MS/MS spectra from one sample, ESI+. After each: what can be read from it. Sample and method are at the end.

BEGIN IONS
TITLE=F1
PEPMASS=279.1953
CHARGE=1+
81.0700 22 C6H9+
83.0857 12 C6H11+
93.0699 6 C7H9+
95.0858 9 C7H11+
105.0703 10 C8H9+
107.0856 15 C8H11+
109.0650 6
109.1011 9 C8H13+
119.0857 5 C9H11+
121.1013 13 C9H13+
123.0805 6 C8H11O+
133.1015 23 C10H13+
135.1172 4 C10H15+
145.1014 10 C11H13+
147.1165 5 C11H15+
149.1326 10 C11H17+
159.1172 43 C12H15+
173.1326 6 C13H17+
179.1075 4 C11H15O2+
215.1798 100 C16H23+
225.1640 4 C17H21+
232.1775 4
233.1903 14 C16H25O+
243.1742 10 C17H23O+
261.1852 41 C17H25O2+
279.1918 5
END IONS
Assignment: Level 3: related to the [M+H-H2O]+ ion of 12,15-dihydroxy-7-methyl-8-oxabicyclo[11.3.0]hexadeca-2,10-dien-9-one, CC1CCCC=CC2CC(O)CC2C(O)C=CC(=O)O1, with +CH4 (+16.0313 Da). 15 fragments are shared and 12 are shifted. That gives C17H27O3+. The link is tentative. tR 3.8 min.

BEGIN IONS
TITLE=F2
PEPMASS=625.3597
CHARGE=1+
55.0548 7 C4H7+
83.0859 10 C6H11+
126.0912 11 C7H12NO+
180.1024 9 C10H14NO2+
231.1132 7 C13H15N2O2+
245.1285 5 C14H17N2O2+
271.1444 5 C16H19N2O2+
285.1601 8 C17H21N2O2+
289.1550 9 C16H21N2O3+
301.1545 35 C17H21N2O3+
302.1587 5
329.1502 13 C18H21N2O4+
343.1648 37 C19H23N2O4+
344.1732 100 C19H24N2O4+•
345.1758 10
468.2498 84 C26H34N3O5+
469.2536 13
593.3339 39 C33H45N4O6+
END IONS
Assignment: Likely formula C34H48N4O7 ([M+H]+, ion C34H49N4O7+). tR 3.8 min.

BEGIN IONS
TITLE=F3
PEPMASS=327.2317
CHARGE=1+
79.0547 4 C6H7+
81.0699 5 C6H9+
83.0858 5 C6H11+
93.0699 8 C7H9+
95.0856 8 C7H11+
105.0701 6 C8H9+
107.0855 15 C8H11+
119.0861 6 C9H11+
121.1015 6 C9H13+
126.0916 8
127.1128 4 C8H15O+
131.0852 5 C10H11+
133.1013 7 C10H13+
135.0799 4 C9H11O+
139.0753 4 C8H11O2+
145.1012 6 C11H13+
148.0732 10
149.0963 23 C10H13O+
157.1014 6 C12H13+
159.1171 7 C12H15+
173.0964 6 C12H13O+
173.1329 20 C13H17+
177.0913 26 C11H13O2+
183.1167 7 C14H15+
187.1120 8 C13H15O+
195.1019 20
201.1276 15 C14H17O+
202.0839 30
236.1282 5
245.1538 5 C16H21O2+
253.1948 19 C19H25+
267.1745 46 C19H23O+
271.1681 4
273.1841 6
309.2197 4
327.2314 100 precursor
END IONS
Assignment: Ion formula C22H31O2+; adduct and structure open. tR 3.8 min.

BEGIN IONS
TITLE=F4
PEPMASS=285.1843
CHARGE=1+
81.0704 8 C6H9+
89.0231 4
93.0709 5 C7H9+
95.0858 14 C7H11+
106.0379 3
107.0857 6 C8H11+
109.1023 4 C8H13+
119.0855 5 C9H11+
129.0706 4 C10H9+
143.0861 6 C11H11+
145.1015 9 C11H13+
169.1015 6 C13H13+
171.1171 6 C13H15+
173.1328 5 C13H17+
174.1628 4
183.1179 4 C14H15+
197.1332 16 C15H17+
211.1477 6 C16H19+
212.1295 5
225.1648 5 C17H21+
239.1804 20 C18H23+
254.1673 8 C18H22O+•
267.1745 9 C19H23O+
267.2123 6
285.1860 100 precursor
END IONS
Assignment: Ion formula C19H25O2+; adduct and structure open. Likely class: Prenol lipids. tR 3.8 min.

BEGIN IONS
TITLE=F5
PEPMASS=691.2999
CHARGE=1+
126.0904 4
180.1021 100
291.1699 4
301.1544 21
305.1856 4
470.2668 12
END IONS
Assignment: No annotation. tR 3.8 min.

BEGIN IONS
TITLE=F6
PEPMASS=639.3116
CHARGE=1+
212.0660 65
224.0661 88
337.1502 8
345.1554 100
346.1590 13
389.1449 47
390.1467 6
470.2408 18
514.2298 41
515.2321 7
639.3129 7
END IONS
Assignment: Unknown. tR 3.9 min.

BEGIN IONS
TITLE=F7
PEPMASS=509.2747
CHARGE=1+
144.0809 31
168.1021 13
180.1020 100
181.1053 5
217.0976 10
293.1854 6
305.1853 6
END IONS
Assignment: Unknown. tR 3.9 min.

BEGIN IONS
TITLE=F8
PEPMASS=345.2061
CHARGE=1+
63.0473 26
81.0701 37 C6H9+
83.0855 100 C6H11+
93.0697 45 C7H9+
95.0854 38 C7H11+
107.0851 29 C8H11+
119.0855 49 C9H11+
121.1012 51 C9H13+
126.0911 57
131.0859 41 C10H11+
133.1011 35 C10H13+
135.1169 40 C10H15+
143.0859 34 C11H11+
145.1011 63 C11H13+
147.1169 46 C11H15+
152.0710 36
159.1174 56 C12H15+
166.0863 64
178.0863 52
185.1332 30 C14H17+
187.1112 40 C13H15O+
202.0844 27
205.1225 35 C13H17O2+
213.1373 36
253.1964 42
263.1805 30 C20H23+
281.1548 29 C19H21O2+
281.1900 45 C20H25O+
285.1597 62
299.2009 46 C20H27O2+
309.1841 48 C21H25O2+
309.2195 39
325.1380 41
327.1614 51
327.1969 51 C21H27O3+
327.2322 99
END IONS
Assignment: Ion formula C21H29O4+; adduct and structure open. tR 3.9 min.

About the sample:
Source: Rattus norvegicus
Instrument: Q Exactive
Preparation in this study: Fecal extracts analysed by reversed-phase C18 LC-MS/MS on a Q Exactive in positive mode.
Sample: treatment: prebiotic diet; setting: chronic disruption of rhythms; material: feces
Dataset: ONR Primary - Rat - fecal
